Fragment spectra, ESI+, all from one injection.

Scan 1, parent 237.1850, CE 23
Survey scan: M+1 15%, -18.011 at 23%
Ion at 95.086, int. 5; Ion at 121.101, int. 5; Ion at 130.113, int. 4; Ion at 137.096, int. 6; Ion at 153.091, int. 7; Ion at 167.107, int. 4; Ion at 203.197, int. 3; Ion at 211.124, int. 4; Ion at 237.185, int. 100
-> Composition C15H25O2+; not identified further. (p = 0.99). Retention 183 s.
Peak formulas, by exact mass: 95.086 = C7H11+ | 121.101 = C9H13+ | 137.096 = C9H13O+ | 153.091 = C9H13O2+ (C6H12 lost) | 167.107 = C10H15O2+ (C5H10 lost) | 237.185 = C15H25O2+ precursor
Structure candidates for C15H24O2 [M+H]+, most likely first: CCC(CC)C1(C)C=C2OC(=O)C(C)C2CC1, p=0.14 | other, p=0.86

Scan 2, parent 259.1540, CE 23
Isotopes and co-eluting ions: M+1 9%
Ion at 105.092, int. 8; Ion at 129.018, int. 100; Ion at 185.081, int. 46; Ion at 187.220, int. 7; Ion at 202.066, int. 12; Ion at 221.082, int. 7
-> C13H23O5+; most likely C13H22O5 as [M+H]+. No structure assigned. (p = 0.91). Retention 185 s.
Peak formulas, by exact mass: 129.018 = C5H5O4+ | 185.081 = C9H13O4+ (C4H10O lost)
Structure candidates for C13H22O5 [M+H]+, most likely first: dibutyl 3-oxopentanedioate, CCCCOC(=O)CC(=O)CC(=O)OCCCC, p=0.08 | dibutyl 2-acetylpropanedioate, CCCCOC(=O)C(C(C)=O)C(=O)OCCCC, p=0.04 | other, p=0.88

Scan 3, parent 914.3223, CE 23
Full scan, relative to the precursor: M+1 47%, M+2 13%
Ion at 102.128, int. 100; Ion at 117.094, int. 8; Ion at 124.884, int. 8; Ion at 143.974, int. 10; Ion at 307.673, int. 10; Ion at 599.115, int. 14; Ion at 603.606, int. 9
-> No annotation. Retention 187 s.

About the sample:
Sample origin: Homo sapiens
Mass spectrometer: Thermo Orbitrap Exploris 240
Material: cultured fibroblast cells
Strain: HFF-hTERT fibroblasts
Time: 48 hours post infection
Treatment: mock infection
Run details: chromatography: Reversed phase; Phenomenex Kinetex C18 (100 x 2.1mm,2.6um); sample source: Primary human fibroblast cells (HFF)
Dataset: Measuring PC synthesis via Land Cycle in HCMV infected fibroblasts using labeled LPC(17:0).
